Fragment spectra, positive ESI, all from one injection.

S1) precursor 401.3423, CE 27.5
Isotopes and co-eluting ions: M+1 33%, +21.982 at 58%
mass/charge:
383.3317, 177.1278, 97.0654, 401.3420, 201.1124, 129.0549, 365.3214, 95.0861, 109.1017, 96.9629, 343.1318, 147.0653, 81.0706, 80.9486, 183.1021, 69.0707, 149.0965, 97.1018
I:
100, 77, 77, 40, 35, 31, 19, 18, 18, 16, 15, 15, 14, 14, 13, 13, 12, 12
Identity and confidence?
The ion is C27H45O2+. Likely class: Steroids and steroid derivatives. It comes off at 331 s.
Annotated peaks: 69.0707 C5H9+ | 81.0706 C6H9+ | 95.0861 C7H11+ | 97.0654 C6H9O+ | 97.1018 C7H13+ | 109.1017 C8H13+ | 149.0965 C10H13O+ | 177.1278 C12H17O+ | 365.3214 C27H41+ | 383.3317 C27H43O+ | 401.3420 C27H45O2+ precursor

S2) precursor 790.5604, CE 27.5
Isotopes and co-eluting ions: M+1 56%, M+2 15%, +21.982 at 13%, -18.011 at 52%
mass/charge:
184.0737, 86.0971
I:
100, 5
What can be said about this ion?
The ion is C42H81NO10P+. Likely class: Glycerophospholipids. It comes off at 339 s.
Annotated peaks: 86.0971 C5H12N+ | 184.0737 C5H15NO4P+

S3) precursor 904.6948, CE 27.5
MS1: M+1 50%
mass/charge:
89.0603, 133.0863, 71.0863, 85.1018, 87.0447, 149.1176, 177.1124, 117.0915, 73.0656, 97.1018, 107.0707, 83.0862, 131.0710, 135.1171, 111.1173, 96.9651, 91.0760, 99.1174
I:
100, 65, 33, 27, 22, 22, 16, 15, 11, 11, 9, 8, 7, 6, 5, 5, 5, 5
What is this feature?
Ion C46H98NO15+, likely [M+NH4]+ of C46H94O15; structure open. Likely class: Organooxygen compounds. It comes off at 355 s.
Annotated peaks: 71.0863 C5H11+ | 73.0656 C4H9O+ | 83.0862 C6H11+ | 85.1018 C6H13+ | 87.0447 C4H7O2+ | 89.0603 C4H9O2+ | 91.0760 C4H11O2+ | 97.1018 C7H13+ | 99.1174 C7H15+ | 107.0707 C4H11O3+ | 111.1173 C8H15+ | 117.0915 C6H13O2+ | 131.0710 C6H11O3+ | 133.0863 C6H13O3+ | 135.1171 C10H15+ | 149.1176 C7H17O3+ | 177.1124 C8H17O4+
Ranked candidates for C46H94O15 [M+NH4]+: CCCCCCCCCCCCCCCCCCOCCOCCOCCOCCOCCOCCOCCOCCOCCOCCOCCOCCOCCOCCO: 49% | none of these: 51%

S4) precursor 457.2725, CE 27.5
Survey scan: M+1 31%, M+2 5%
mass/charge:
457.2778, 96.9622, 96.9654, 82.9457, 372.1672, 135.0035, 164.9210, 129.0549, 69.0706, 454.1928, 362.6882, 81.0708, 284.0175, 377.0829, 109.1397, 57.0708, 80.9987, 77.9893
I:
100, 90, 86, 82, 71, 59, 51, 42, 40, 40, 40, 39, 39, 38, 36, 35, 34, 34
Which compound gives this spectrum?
Unknown. It comes off at 371 s.

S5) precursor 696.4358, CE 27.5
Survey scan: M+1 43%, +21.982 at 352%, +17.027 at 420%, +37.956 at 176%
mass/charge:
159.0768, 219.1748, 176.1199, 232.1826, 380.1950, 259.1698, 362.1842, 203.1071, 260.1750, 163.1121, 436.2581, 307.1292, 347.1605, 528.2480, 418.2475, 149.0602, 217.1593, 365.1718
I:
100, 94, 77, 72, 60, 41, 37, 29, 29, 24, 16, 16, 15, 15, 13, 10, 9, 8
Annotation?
Best formula C36H54FN9O4 as [M+H]+; not identified further. It comes off at 390 s.
Annotated peaks: 149.0602 C9H9O2+ | 159.0768 C6H11N2O3+ | 163.1121 C11H15O+ | 176.1199 C7H15FN3O+ | 203.1071 C13H15O2+ | 217.1593 C15H21O+ | 219.1748 C15H23O+ | 232.1826 C11H23FN3O+ | 259.1698 C17H23O2+ | 347.1605 C11H20FN8O4+ | 380.1950 C18H22N9O+ | 528.2480 C24H31FN9O4+

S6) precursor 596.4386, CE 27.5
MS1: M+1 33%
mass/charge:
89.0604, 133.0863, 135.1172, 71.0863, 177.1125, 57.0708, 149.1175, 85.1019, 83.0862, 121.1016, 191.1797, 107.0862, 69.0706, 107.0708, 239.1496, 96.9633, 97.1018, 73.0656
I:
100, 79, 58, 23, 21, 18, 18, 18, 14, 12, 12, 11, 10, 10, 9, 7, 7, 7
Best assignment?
Ion formula probably C30H62NO10+. It comes off at 395 s.
Annotated peaks: 57.0708 C4H9+ | 69.0706 C5H9+ | 71.0863 C5H11+ | 73.0656 C4H9O+ | 83.0862 C6H11+ | 85.1019 C6H13+ | 89.0604 C4H9O2+ | 97.1018 C7H13+ | 107.0708 C4H11O3+ | 107.0862 C8H11+ | 121.1016 C9H13+ | 133.0863 C6H13O3+ | 135.1172 C10H15+ | 149.1175 C7H17O3+ | 177.1125 C8H17O4+ | 191.1797 C14H23+ | 239.1496 C10H23O6+

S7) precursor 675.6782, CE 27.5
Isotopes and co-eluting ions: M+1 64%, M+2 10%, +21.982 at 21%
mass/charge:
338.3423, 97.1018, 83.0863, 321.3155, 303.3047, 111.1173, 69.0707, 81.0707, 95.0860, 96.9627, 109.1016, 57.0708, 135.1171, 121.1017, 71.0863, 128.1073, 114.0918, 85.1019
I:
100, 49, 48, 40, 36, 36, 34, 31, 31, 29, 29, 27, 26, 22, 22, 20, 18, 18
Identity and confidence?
The ion is C44H87N2O2+. Likely class: Fatty Acyls. It comes off at 416 s.
Annotated peaks: 57.0708 C4H9+ | 69.0707 C5H9+ | 71.0863 C5H11+ | 81.0707 C6H9+ | 83.0863 C6H11+ | 85.1019 C6H13+ | 95.0860 C7H11+ | 97.1018 C7H13+ | 109.1016 C8H13+ | 111.1173 C8H15+ | 114.0918 C6H12NO+ | 121.1017 C9H13+ | 128.1073 C7H14NO+ | 135.1171 C10H15+ | 303.3047 C22H39+ | 321.3155 C22H41O+ | 338.3423 C22H44NO+

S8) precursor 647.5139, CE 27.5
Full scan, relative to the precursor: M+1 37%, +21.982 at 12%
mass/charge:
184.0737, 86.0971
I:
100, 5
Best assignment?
Fragments are those of a sphingomyelin. Mass fits SM 30:1;O2, C35H71N2O6P, as [M+H]+. Only the total of carbons and double bonds is known. It comes off at 425 s.
Annotated peaks: 86.0971 C5H12N+ | 184.0737 C5H15NO4P+

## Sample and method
Species: Homo sapiens
Mass spectrometer: Thermo Q Exactive Orbitrap
Preparation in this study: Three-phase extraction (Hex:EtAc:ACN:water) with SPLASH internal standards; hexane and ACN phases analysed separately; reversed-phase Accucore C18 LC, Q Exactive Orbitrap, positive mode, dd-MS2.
Sample: extract: acetonitrile phase (polar lipids); clinical group: healthy; material: adipose tissue; extraction phase: ACN; chromatography: Reversed phase; Thermo Accucore C18 (150 x 2.1mm,2.6um)
Data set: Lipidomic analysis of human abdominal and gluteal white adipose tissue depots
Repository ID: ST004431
